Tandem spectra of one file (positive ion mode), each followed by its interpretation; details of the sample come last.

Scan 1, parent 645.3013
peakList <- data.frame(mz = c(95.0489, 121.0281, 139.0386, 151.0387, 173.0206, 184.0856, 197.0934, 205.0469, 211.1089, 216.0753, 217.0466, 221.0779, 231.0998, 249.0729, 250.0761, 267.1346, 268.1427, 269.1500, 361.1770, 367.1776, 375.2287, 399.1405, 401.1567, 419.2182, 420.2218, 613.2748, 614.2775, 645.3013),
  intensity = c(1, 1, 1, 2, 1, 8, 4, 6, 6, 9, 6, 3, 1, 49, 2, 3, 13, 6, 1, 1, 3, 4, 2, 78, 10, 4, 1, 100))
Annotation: No annotation. Eluted at 6.4 min.

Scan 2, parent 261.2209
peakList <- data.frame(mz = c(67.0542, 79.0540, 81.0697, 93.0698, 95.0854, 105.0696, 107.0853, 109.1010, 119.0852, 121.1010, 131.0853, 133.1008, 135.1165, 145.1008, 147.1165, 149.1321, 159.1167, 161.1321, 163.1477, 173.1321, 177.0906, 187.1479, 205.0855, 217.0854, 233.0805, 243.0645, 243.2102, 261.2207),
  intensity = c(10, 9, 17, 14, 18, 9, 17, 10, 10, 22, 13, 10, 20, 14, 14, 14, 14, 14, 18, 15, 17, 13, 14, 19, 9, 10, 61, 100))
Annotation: Composition C18H29O+; not identified further. Confidence 1.00. Eluted at 6.4 min.

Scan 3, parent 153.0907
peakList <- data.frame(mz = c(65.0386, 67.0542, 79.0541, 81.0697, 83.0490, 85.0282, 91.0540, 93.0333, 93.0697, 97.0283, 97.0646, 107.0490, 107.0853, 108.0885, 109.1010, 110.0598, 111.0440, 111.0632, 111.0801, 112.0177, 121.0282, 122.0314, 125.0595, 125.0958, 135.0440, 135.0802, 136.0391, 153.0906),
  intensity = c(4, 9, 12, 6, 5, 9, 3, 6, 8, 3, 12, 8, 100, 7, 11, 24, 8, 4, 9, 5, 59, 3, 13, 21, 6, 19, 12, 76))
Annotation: Composition C9H13O2+; not identified further. Confidence 1.00. Eluted at 6.4 min.

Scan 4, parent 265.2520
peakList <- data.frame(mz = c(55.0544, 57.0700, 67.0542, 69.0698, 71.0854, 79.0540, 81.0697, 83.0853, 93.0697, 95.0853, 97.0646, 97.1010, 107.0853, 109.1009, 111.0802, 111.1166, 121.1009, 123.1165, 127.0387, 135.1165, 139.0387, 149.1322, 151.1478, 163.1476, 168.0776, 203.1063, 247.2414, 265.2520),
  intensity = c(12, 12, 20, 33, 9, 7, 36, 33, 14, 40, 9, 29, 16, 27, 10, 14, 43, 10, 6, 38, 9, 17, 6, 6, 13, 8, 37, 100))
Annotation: Composition C18H33O+; not identified further. Confidence 1.00. Eluted at 6.4 min.

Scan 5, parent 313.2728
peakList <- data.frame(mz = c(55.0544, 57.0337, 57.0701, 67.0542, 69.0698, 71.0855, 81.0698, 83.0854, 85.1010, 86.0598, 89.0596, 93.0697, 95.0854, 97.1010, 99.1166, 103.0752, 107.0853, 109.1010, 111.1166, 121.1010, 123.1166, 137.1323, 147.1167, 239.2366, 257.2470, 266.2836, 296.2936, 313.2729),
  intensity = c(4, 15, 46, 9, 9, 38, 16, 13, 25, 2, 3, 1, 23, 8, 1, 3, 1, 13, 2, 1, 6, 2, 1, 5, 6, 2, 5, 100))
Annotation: Composition C19H37O3+; not identified further. Confidence 1.00. Eluted at 6.4 min.

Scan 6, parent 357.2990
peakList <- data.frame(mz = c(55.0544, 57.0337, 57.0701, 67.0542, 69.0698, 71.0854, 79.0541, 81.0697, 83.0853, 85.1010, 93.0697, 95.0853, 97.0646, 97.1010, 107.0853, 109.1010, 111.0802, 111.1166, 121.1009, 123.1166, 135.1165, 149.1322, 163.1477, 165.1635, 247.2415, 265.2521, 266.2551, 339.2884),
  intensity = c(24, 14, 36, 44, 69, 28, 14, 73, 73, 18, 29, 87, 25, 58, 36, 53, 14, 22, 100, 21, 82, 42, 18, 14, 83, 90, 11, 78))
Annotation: Composition C21H41O4+; not identified further. Confidence 1.00. Eluted at 6.4 min.

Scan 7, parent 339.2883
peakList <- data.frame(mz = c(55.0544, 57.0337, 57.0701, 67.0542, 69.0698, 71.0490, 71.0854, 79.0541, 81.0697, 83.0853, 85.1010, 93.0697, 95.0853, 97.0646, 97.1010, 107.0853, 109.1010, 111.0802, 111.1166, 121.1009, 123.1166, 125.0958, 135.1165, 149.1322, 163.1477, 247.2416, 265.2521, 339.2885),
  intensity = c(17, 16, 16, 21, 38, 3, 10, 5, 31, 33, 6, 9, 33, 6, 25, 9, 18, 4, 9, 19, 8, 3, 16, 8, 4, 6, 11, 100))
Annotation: Composition C21H39O3+; not identified further. Confidence 1.00. Eluted at 6.4 min.

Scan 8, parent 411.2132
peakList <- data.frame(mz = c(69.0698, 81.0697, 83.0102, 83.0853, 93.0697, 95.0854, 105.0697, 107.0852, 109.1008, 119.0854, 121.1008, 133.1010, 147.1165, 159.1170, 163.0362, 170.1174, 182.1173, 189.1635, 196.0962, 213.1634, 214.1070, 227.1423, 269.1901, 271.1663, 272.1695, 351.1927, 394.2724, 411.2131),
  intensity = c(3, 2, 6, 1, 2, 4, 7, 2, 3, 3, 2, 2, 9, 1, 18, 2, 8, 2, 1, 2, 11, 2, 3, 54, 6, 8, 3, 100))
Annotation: C23H32NaO5+; most likely C23H32O5 as [M+Na]+. No structure assigned. Confidence 0.90. Eluted at 6.4 min.
Structure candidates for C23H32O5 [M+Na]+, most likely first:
- Tricycloalternarene b, CC(=O)OCC(C)=CCCC(C)C1=CCC2(C)OC3=C(CC12)C(=O)C(O)CC3 (0.11)
- something else (0.89)

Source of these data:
Sample origin: Alternaria
MS platform: Q Exactive
Study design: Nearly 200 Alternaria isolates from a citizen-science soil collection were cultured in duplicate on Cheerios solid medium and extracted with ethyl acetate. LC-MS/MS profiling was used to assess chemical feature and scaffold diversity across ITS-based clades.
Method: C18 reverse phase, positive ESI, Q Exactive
Extract: ethyl acetate
Time: 3 weeks
Material: fungal culture extract
Data set: Chemical and Genetic Fungal Diversity
